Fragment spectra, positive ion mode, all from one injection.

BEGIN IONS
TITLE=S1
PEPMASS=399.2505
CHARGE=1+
55.055 27 C4H7+
57.070 63 C4H9+ from *CCCC
59.050 7 C3H7O+
83.086 30 C6H11+
98.984 12 H4O4P+
101.096 40 C6H13O+ from *CCOCCCC
143.011 13 C2H8O5P+
199.073 100 C6H16O5P+
200.076 7
299.161 36 C12H28O6P+ from *OP(=O)(OCCOCCCC)OCCOCCCC
END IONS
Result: Tri(butoxyethyl)phosphate, CCCCOCCOP(=O)(OCCOCCCC)OCCOCCCC; C18H39O7P, [M+H]+. No standard was run. Confidence 0.97. Observed at 4.3 min.
Possible structures for C18H39O7P [M+H]+ (probability): Tri(butoxyethyl)phosphate, CCCCOCCOP(=O)(OCCOCCCC)OCCOCCCC, p=97%; none of these, p=3%

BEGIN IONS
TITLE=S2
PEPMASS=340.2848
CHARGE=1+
60.045 31 C2H6NO+
69.070 13 C5H9+
83.086 12 C6H11+
95.085 13 C7H11+
97.101 13 C7H13+
142.159 11 C9H20N+ (loss of C11H18O3)
280.264 31 C18H34NO+ (loss of C2H4O2)
298.274 72 C18H36NO2+ (loss of C2H2O)
299.278 15
340.285 100 C20H38NO3+ precursor
END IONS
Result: Likely formula C20H37NO3 ([M+H]+, ion C20H38NO3+). Likely class: Fatty Acyls. Confidence 0.80. Observed at 4.7 min.

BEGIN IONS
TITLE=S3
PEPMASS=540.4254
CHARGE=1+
57.070 7 C4H9+
81.070 16 C6H9+
84.081 7 C5H10N+
102.091 39 C5H12NO+
123.117 52 C9H15+
283.263 53 C18H35O2+
284.266 11
340.321 100 C21H42NO2+
341.325 22
540.427 38 C31H58NO6+ precursor
END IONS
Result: Likely formula C31H57NO6 ([M+H]+, ion C31H58NO6+). Likely class: Fatty Acyls. Confidence 0.94. Observed at 4.7 min.
Possible structures for C31H57NO6 [M+H]+ (probability): CCCCCCCCCCCCCCCC(=O)OCCN1C(C)(C)CC(OC(=O)CCC(=O)O)CC1(C)C (in silico), p=23%; none of these, p=77%

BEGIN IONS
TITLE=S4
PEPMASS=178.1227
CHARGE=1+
58.066 19 C3H8N+ (loss of C8H8O)
73.029 6
88.022 2
91.054 11 C7H7+ (loss of C4H9NO)
105.034 5 C7H5O+ (loss of C4H11N)
119.049 49 C8H7O+ (loss of C3H9N)
120.052 4
121.029 8
149.024 2
178.123 100 C11H16NO+ precursor
END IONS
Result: The ion is C11H16NO+. Confidence 1.00. Observed at 3.8 min.
Possible structures for C11H16NO [M]+ (probability): trimethyl(phenacyl)azanium, C[N+](C)(C)CC(=O)c1ccccc1, p=37%; (2-formylphenyl)methyl-trimethylazanium, C[N+](C)(C)Cc1ccccc1C=O, p=6%; (3-formylphenyl)methyl-trimethylazanium, C[N+](C)(C)Cc1cccc(C=O)c1, p=5%; none of these, p=52%

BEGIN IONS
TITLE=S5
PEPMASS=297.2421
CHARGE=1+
57.070 21 C4H9+
67.055 22 C5H7+
81.070 34 C6H9+
95.086 31 C7H11+
109.101 23 C8H13+ (loss of C10H20O3)
169.122 36 C10H17O2+ (loss of C8H16O)
169.159 15 C11H21O+ (loss of C7H12O2)
183.138 100 C11H19O2+ (loss of C7H14O)
251.237 18 C17H31O+ (loss of CH2O2)
279.232 21 C18H31O2+ (loss of H2O)
END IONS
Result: The ion is C18H33O3+. Confidence 1.00. Observed at 4.5 min.

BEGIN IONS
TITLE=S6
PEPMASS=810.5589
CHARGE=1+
57.070 13 C4H9+
71.086 31 C5H11+
85.101 16 C6H13+
87.044 26 C4H7O2+
89.060 100 C4H9O2+
121.065 13 C8H9O+
133.086 57 C6H13O3+
177.113 17 C8H17O4+
247.206 14 C17H27O+
291.232 17 C19H31O2+
END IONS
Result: Likely formula C41H76O14 ([M+NH4]+, ion C41H80NO14+). Likely class: Phenol ethers. Confidence 0.94. Observed at 4.4 min.
Possible structures for C41H76O14 [M+NH4]+ (probability): CCCCCCCCCc1ccc(OCCOCCOCCOCCOCCOCCOCCOCCOCCOCCOCCOCCOCCO)cc1, p=46%; CCCCCCC(C)(C)c1ccc(OCCOCCOCCOCCOCCOCCOCCOCCOCCOCCOCCOCCOCCO)cc1, p=7%; CCC(C)CCC(CC)c1ccc(OCCOCCOCCOCCOCCOCCOCCOCCOCCOCCOCCOCCOCCO)cc1, p=5%; CCCCCC(C)(CC)c1ccc(OCCOCCOCCOCCOCCOCCOCCOCCOCCOCCOCCOCCOCCO)cc1, p=4%; none of these, p=38%

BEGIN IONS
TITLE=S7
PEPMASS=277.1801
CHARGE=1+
57.070 56 C4H9+
147.044 68 C9H7O2+ (loss of C8H18O)
148.047 6
165.055 100 C9H9O3+ (loss of C8H16)
166.058 13
203.107 22 C13H15O2+ (loss of C4H10O)
221.118 59 C13H17O3+ (loss of C4H8)
222.121 7
235.169 7 C15H23O2+ (loss of C2H2O)
277.179 9 C17H25O3+ precursor
END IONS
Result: The ion is C17H25O3+. Likely class: Cinnamic acids and derivatives. Confidence 1.00. Observed at 4.0 min.

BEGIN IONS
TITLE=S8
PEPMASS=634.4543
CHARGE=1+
57.070 19 C4H9+ from *CCCC
71.086 37 C5H11+ from *CCCCC
85.101 22 C6H13+ from *CCCCCC
87.044 17 C4H7O2+
89.060 100 C4H9O2+ from *CCOCCO
121.065 18 C8H9O+
133.086 66 C6H13O3+ from *CCOCCOCCO
177.112 16 C8H17O4+ from *CCOCCOCCOCCO
247.206 16 C17H27O+ from *CCOc1ccc(CCCCCCCCC)cc1
291.231 23 C19H31O2+ from *CCOCCOc1ccc(CCCCCCCCC)cc1
END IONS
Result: [M+NH4]+, C33H60O10, CCCCCCCCCc1ccc(OCCOCCOCCOCCOCCOCCOCCOCCOCCO)cc1, Nonoxynol-9 [level 2]. (Phenol ethers). Observed at 4.5 min.

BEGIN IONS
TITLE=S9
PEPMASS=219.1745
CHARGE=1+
57.070 19 C4H9+ (loss of C11H14O)
82.945 3
90.977 1
119.086 1 C9H11+ (loss of C6H12O)
135.116 1 C10H15+ (loss of C5H8O)
161.132 1 C12H17+ (loss of C3H6O)
163.112 6 C11H15O+ (loss of C4H8)
172.953 2
203.143 4 C14H19O+ (loss of CH4)
219.175 100 C15H23O+ precursor
END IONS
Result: Likely formula C15H22O ([M+H]+, ion C15H23O+). Confidence 0.96. Observed at 4.3 min.
Possible structures (probability): 3,5-Di-tert-butylbenzaldehyde, CC(C)(C)c1cc(C=O)cc(C(C)(C)C)c1 as [M+H]+, p=37%; 3,5-Di-tert-butyl-4-hydroxybenzyl alcohol, CC(C)(C)c1cc(CO)cc(C(C)(C)C)c1O as [M+H-H2O]+, p=5%; none of these, p=58%

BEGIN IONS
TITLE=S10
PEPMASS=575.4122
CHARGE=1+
64.978 6
90.977 4
119.086 20 C9H11+
127.112 4 C8H15O+
227.129 7 C12H19O4+
244.158 4
369.264 4
414.260 4
436.279 4
575.415 100 C29H60NaO9+ precursor
END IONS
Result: Likely formula C29H60O9 ([M+Na]+, ion C29H60NaO9+). Likely class: Organooxygen compounds. Another ion of the same compound would help confirm this. Confidence 0.92. Observed at 4.7 min.

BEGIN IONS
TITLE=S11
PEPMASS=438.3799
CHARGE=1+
57.070 49 C4H9+
69.070 5 C5H9+
71.086 50 C5H11+
85.101 35 C6H13+
89.060 100
133.086 65
177.112 12
239.149 32 C10H23O6+ (loss of C13H29N)
421.353 27 C23H49O6+ (loss of NH3)
422.355 7
END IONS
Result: Likely formula C23H48O6 ([M+NH4]+, ion C23H52NO6+). Confidence 0.99. Observed at 4.7 min.
Possible structures for C23H48O6 [M+NH4]+ (probability): 2-[2-[2-[2-(2-tridecoxyethoxy)ethoxy]ethoxy]ethoxy]ethanol, CCCCCCCCCCCCCOCCOCCOCCOCCOCCO, p=30%; none of these, p=70%

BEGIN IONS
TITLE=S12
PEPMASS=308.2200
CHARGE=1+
57.070 20 C4H9+
71.086 50 C5H11+
85.101 28 C6H13+
89.060 32
107.086 22 C8H11+
151.097 48
164.107 43 C10H14NO+ (loss of C8H16O2)
192.139 100 C12H18NO+ (loss of C6H12O2)
290.211 83 C18H28NO2+ (loss of H2O)
308.222 22 C18H30NO3+ precursor
END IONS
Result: Likely formula C18H29NO3 ([M+H]+, ion C18H30NO3+). Confidence 0.91. Observed at 4.0 min.

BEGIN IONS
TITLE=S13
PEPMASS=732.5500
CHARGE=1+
57.034 6 C3H5O+
59.050 100 C3H7O+
60.053 3
115.076 5 C6H11O2+
117.091 39 C6H13O2+
175.133 14 C9H19O3+
233.175 4
337.104 3
447.347 3
END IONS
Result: PPG (12), CC(O)COC(C)COC(C)COC(C)COC(C)COC(C)COC(C)COC(C)COC(C)COC(C)COC(C)COC(C)CO; C36H74O13, [M+NH4]+. No standard was run. Likely class: Organooxygen compounds. Confidence 0.95. Observed at 3.9 min.
Possible structures for C36H74O13 [M+NH4]+ (probability): PPG (12), CC(O)COC(C)COC(C)COC(C)COC(C)COC(C)COC(C)COC(C)COC(C)COC(C)COC(C)COC(C)CO, p=95%; none of these, p=5%

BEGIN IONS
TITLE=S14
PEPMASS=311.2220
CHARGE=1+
69.070 6 C5H9+
71.086 15 C5H11+
81.070 7 C6H9+
95.086 7 C7H11+
97.101 6 C7H13+
99.081 6 C6H11O+
109.101 7 C8H13+
293.180 6
293.211 100 C18H29O3+ (loss of H2O)
294.215 21
END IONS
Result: The ion is C18H31O4+. Confidence 0.99. Observed at 4.0 min.

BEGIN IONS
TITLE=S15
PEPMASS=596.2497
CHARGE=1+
89.060 3
105.034 40 C7H5O+
106.037 3
149.060 95 C9H9O2+
150.063 8
163.076 100 C10H11O2+
164.079 10
193.086 22 C11H13O3+
221.117 3
END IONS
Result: Likely formula C32H34O10 ([M+NH4]+, ion C32H38NO10+). Confidence 0.90. Observed at 4.5 min.

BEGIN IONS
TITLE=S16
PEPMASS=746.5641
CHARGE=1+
57.070 28 C4H9+
71.086 30 C5H11+
73.065 9 C4H9O+
85.101 17 C6H13+
87.044 11 C4H7O2+
89.060 100 C4H9O2+
117.091 8 C6H13O2+
133.086 53 C6H13O3+
177.112 15 C8H17O4+
447.347 5
END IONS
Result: Likely formula C37H76O13 ([M+NH4]+, ion C37H80NO13+). Confidence 0.98. Observed at 4.7 min.
Possible structures for C37H76O13 [M+NH4]+ (probability): CCCCCCCCCCCCCOCCOCCOCCOCCOCCOCCOCCOCCOCCOCCOCCOCCO, p=30%; CC(C)CCCCCCCCCCOCCOCCOCCOCCOCCOCCOCCOCCOCCOCCOCCOCCO, p=6%; none of these, p=64%

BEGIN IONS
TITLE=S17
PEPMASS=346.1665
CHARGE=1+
80.948 9
83.086 2
90.977 2
105.034 16 C7H5O+
149.060 100 C9H9O2+ (loss of C10H15NO3)
150.063 14
152.104 2
163.075 13 C10H11O2+ (loss of C9H13NO3)
164.079 2
172.944 3
END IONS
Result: Likely formula C19H20O5 ([M+NH4]+, ion C19H24NO5+). Confidence 0.96. Observed at 3.9 min.
Possible structures for C19H20O5 [M+NH4]+ (probability): 3-(2-benzoyloxyethoxy)propyl benzoate, O=C(OCCCOCCOC(=O)c1ccccc1)c1ccccc1, p=29%; 2-(2-benzoyloxypropoxy)ethyl benzoate, CC(COCCOC(=O)c1ccccc1)OC(=O)c1ccccc1, p=20%; 2-(1-benzoyloxypropan-2-yloxy)ethyl benzoate, CC(COC(=O)c1ccccc1)OCCOC(=O)c1ccccc1, p=6%; none of these, p=45%

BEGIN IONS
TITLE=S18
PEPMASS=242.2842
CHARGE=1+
57.070 39 C4H9+ (loss of C12H27N)
58.074 2
71.086 29 C5H11+ (loss of C11H25N)
72.089 2
85.101 17 C6H13+ (loss of C10H23N)
86.104 1
242.284 100 C16H36N+ precursor
END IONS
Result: The ion is C16H36N+. Confidence 1.00. Observed at 4.3 min.

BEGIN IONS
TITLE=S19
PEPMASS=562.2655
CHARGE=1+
105.034 37 C7H5O+
127.075 5 C7H11O2+
149.060 81 C9H9O2+
150.063 6
163.076 100 C10H11O2+
164.079 10
193.086 15 C11H13O3+
221.117 3
307.118 2
365.159 6 C19H25O7+ (loss of C10H15NO3)
END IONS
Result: Likely formula C29H36O10 ([M+NH4]+, ion C29H40NO10+). Likely class: Benzene and substituted derivatives. Confidence 0.90. Observed at 4.4 min.

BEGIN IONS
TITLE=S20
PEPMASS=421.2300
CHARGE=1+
71.086 6 C5H11+
80.948 10
90.977 9
146.982 37 C2H5NaO4P+
203.044 3 C6H13NaO4P+
216.923 3
221.055 14 C6H15NaO5P+
321.143 31 C12H27NaO6P+ (loss of C6H12O)
322.147 6
421.232 100 C18H39NaO7P+ precursor
END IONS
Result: Likely formula C18H39O7P ([M+Na]+, ion C18H39NaO7P+). Likely class: Organic phosphoric acids and derivatives. Confidence 0.95. Observed at 4.3 min.
Possible structures for C18H39O7P [M+Na]+ (probability): Tri(butoxyethyl)phosphate, CCCCOCCOP(=O)(OCCOCCCC)OCCOCCCC, p=16%; none of these, p=84%

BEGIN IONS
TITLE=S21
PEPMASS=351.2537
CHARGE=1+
71.086 67 C5H11+
81.070 49 C6H9+
90.977 51
93.070 55 C7H9+
95.085 37 C7H11+
107.086 45 C8H11+
135.117 48 C10H15+
179.143 100 C12H19O+ (loss of C9H16O3)
277.215 56 C18H29O2+ (loss of C3H6O2)
351.253 49 C21H35O4+ precursor
END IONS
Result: The ion is C21H35O4+. Confidence 1.00. Observed at 4.0 min.

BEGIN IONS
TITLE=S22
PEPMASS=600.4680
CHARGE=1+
57.070 27 C4H9+
71.086 21 C5H11+
73.065 9 C4H9O+
85.101 17 C6H13+
87.044 6
89.060 100 C4H9O2+
117.091 6 C6H13O2+
133.086 44 C6H13O3+
177.112 15 C8H17O4+
257.247 5 C16H33O2+
END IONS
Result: Polidocanol, C30H62O10, [M+NH4]+, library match (level 2). SMILES CCCCCCCCCCCCOCCOCCOCCOCCOCCOCCOCCOCCOCCO Chain, branch and double-bond positions are not determined. Compound class: Organic oxygen compounds > Organooxygen compounds. Observed at 4.6 min.

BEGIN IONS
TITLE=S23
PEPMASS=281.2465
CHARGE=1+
55.055 38 C4H7+
57.070 54 C4H9+
69.070 100 C5H9+
71.086 41 C5H11+
81.070 65 C6H9+
83.086 96 C6H11+ (loss of C12H22O2)
95.086 71 C7H11+ (loss of C11H22O2)
97.101 80 C7H13+ (loss of C11H20O2)
109.101 43 C8H13+ (loss of C10H20O2)
111.117 38 C8H15+ (loss of C10H18O2)
END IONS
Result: The ion is C18H33O2+. Likely class: Fatty Acyls. Confidence 1.00. Observed at 3.9 min.

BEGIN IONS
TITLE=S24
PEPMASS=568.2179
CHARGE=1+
105.034 14 C7H5O+
149.060 100 C9H9O2+
150.063 8
193.086 23 C11H13O3+
194.090 2
END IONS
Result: Likely formula C30H30O10 ([M+NH4]+, ion C30H34NO10+). Confidence 0.99. Observed at 4.2 min.
Possible structures for C30H30O10 [M+NH4]+ (probability): O=C(OCCOCCOC(=O)c1ccccc1C(=O)OCCOCCOC(=O)c1ccccc1)c1ccccc1 (in silico), p=19%; none of these, p=81%

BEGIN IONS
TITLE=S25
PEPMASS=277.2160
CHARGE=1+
67.055 54 C5H7+
69.070 39 C5H9+
81.034 51 C5H5O+ (loss of C13H24O)
81.070 69 C6H9+ (loss of C12H20O2)
93.070 69 C7H9+ (loss of C11H20O2)
95.049 44 C6H7O+ (loss of C12H22O)
107.086 44 C8H11+ (loss of C10H18O2)
151.112 79 C10H15O+ (loss of C8H14O)
235.169 49 C15H23O2+ (loss of C3H6)
277.216 100 C18H29O2+ precursor
END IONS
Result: The ion is C18H29O2+. Confidence 1.00. Observed at 4.3 min.

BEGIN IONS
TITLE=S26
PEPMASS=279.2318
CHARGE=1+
67.055 73 C5H7+
80.948 30
81.070 99 C6H9+ (loss of C12H22O2)
95.086 100 C7H11+ (loss of C11H20O2)
109.101 43 C8H13+ (loss of C10H18O2)
123.117 22 C9H15+ (loss of C9H16O2)
149.024 28
195.081 21
223.075 26
279.231 23 C18H31O2+ precursor
END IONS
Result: The ion is C18H31O2+. Confidence 1.00. Observed at 4.1 min.

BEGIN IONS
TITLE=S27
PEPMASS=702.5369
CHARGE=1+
57.070 27 C4H9+
71.086 28 C5H11+
73.065 7 C4H9O+
85.101 20 C6H13+
87.044 10 C4H7O2+
89.060 100 C4H9O2+
90.063 4
117.091 8 C6H13O2+
133.086 56 C6H13O3+
177.112 16 C8H17O4+
END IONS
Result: Likely formula C35H72O12 ([M+NH4]+, ion C35H76NO12+). Confidence 0.96. Observed at 4.7 min.
Possible structures for C35H72O12 [M+NH4]+ (probability): CCCCCCCCCCCCCOCCOCCOCCOCCOCCOCCOCCOCCOCCOCCOCCO, p=30%; CC(C)CCCCCCCCCCOCCOCCOCCOCCOCCOCCOCCOCCOCCOCCOCCO, p=8%; none of these, p=62%

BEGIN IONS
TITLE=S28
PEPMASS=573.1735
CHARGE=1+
71.086 3 C5H11+
73.029 3 C3H5O2+
89.060 7 C4H9O2+
121.065 3 C8H9O+
133.086 3 C6H13O3+
149.060 3 C9H9O2+
233.079 14 C11H14NaO4+
381.094 3 C19H18NaO7+ (loss of C11H12O3)
451.135 2 C23H24NaO8+ (loss of C7H6O2)
573.174 100 C30H30NaO10+ precursor
END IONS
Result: Likely formula C30H30O10 ([M+Na]+, ion C30H30NaO10+). Another ion of the same compound would help confirm this. Confidence 0.92. Observed at 4.2 min.

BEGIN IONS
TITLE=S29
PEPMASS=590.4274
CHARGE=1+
57.070 15 C4H9+
71.086 35 C5H11+
85.101 19 C6H13+
89.060 100
121.065 23 C8H9O+
133.086 55
165.091 14 C10H13O2+
177.113 16
247.206 18 C17H27O+
291.231 26 C19H31O2+
END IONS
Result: Level 3: related to the [M+NH4]+ ion of Nonoxynol-9, CCCCCCCCCc1ccc(OCCOCCOCCOCCOCCOCCOCCOCCOCCO)cc1, with -C2H4O (-44.0262 Da). Formula C31H56O9, [M+NH4]+. Observed at 4.5 min.

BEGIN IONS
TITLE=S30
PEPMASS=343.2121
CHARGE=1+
95.086 16 C7H11+
97.101 8 C7H13+
105.034 71 C7H5O+
109.101 25 C8H13+
125.096 13 C8H13O+
137.096 8 C9H13O+
155.107 11 C9H15O2+ (loss of C9H16O4)
163.075 100 C10H11O2+ (loss of C8H20O4)
164.079 11
189.112 13 C9H17O4+ (loss of C9H14O2)
END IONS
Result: Tentative composition C18H31O6+. Confidence 0.81. Observed at 3.8 min.

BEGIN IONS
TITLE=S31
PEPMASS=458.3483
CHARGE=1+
71.086 46 C5H11+
85.101 39 C6H13+
89.060 100
121.065 69 C8H9O+
133.086 77
165.091 60 C10H13O2+
209.117 22 C12H17O3+
315.180 84 C16H27O6+ (loss of C9H21N)
316.184 24
441.319 27 C25H45O6+ (loss of NH3)
END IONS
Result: The ion is C25H48NO6+. Likely class: Benzene and substituted derivatives. Confidence 1.00. Observed at 4.5 min.

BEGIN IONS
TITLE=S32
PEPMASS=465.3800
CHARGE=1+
57.070 41 C4H9+
71.086 36 C5H11+
85.101 26 C6H13+
89.060 100
95.085 5 C7H11+
99.117 5 C7H15+
107.967 5
133.086 56
177.112 7
239.148 4 C10H23O6+
END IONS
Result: The ion is C25H53O7+. Likely class: Organooxygen compounds. Confidence 1.00. Observed at 4.8 min.

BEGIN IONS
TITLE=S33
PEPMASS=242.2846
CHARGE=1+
57.070 36 C4H9+ (loss of C12H27N)
58.074 1
69.070 1
71.049 1
71.086 26 C5H11+ (loss of C11H25N)
85.101 18 C6H13+ (loss of C10H23N)
86.105 1
95.086 1
200.201 6
242.284 100 C16H36N+ precursor
END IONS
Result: The ion is C16H36N+. Likely class: Organonitrogen compounds. Confidence 1.00. Observed at 4.0 min.

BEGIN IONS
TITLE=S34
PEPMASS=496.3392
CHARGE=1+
60.081 4 C3H10N+
69.101 4
86.096 8 C5H12N+
104.107 98 C5H14NO+
184.073 100 C5H15NO4P+
371.163 18
496.342 18 C24H51NO7P+ precursor
END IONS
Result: LPC 16:0, C24H50NO7P, [M+H]+; lysophosphatidylcholine by its class-specific fragments. Observed at 4.1 min.

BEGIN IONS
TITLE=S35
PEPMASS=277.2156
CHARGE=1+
67.055 22 C5H7+
79.054 32 C6H7+ (loss of C12H22O2)
81.070 27 C6H9+ (loss of C12H20O2)
93.070 48 C7H9+ (loss of C11H20O2)
95.085 35 C7H11+ (loss of C11H18O2)
107.085 34 C8H11+ (loss of C10H18O2)
121.101 22 C9H13+ (loss of C9H16O2)
135.117 30 C10H15+ (loss of C8H14O2)
235.170 30 C15H23O2+ (loss of C3H6)
277.216 100 C18H29O2+ precursor
END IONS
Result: The ion is C18H29O2+. Likely class: Fatty Acyls. Confidence 1.00. Observed at 3.7 min.

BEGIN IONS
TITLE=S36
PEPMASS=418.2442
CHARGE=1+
57.070 11 C4H9+
123.008 11
141.018 52 C6H5O4+
159.029 41 C6H7O5+
169.013 52 C7H5O5+
187.024 100 C7H7O6+
215.019 51 C8H7O7+
243.086 9 C11H15O6+ (loss of C9H21NO2)
271.081 41
299.148 9 C15H23O6+ (loss of C5H13NO2)
END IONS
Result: Likely formula C20H32O8 ([M+NH4]+, ion C20H36NO8+). Likely class: Carboxylic acids and derivatives. Confidence 0.98. Observed at 4.4 min.

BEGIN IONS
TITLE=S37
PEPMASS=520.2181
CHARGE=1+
99.044 5 C5H7O2+
104.107 4
105.034 10 C7H5O+
149.060 100 C9H9O2+
150.063 9
184.073 4
193.086 13 C11H13O3+
293.103 3
337.128 3
END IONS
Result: Likely formula C26H30O10 ([M+NH4]+, ion C26H34NO10+). Likely class: Benzene and substituted derivatives. Confidence 0.97. Observed at 3.9 min.
Possible structures for C26H30O10 [M+NH4]+ (probability): O=C(CCC(=O)OCCOCCOC(=O)c1ccccc1)OCCOCCOC(=O)c1ccccc1 (in silico), p=23%; none of these, p=77%

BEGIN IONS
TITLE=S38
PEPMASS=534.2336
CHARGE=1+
105.034 11 C7H5O+
113.060 4
149.060 100 C9H9O2+
150.063 8
193.086 20 C11H13O3+
194.089 2
307.117 4
351.144 2
END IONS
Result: Likely formula C27H32O10 ([M+NH4]+, ion C27H36NO10+). Likely class: Benzene and substituted derivatives. Confidence 0.97. Observed at 4.1 min.
Possible structures for C27H32O10 [M+NH4]+ (probability): O=C(CCCC(=O)OCCOCCOC(=O)c1ccccc1)OCCOCCOC(=O)c1ccccc1 (in silico), p=20%; none of these, p=80%

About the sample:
MS platform: Q Exactive
This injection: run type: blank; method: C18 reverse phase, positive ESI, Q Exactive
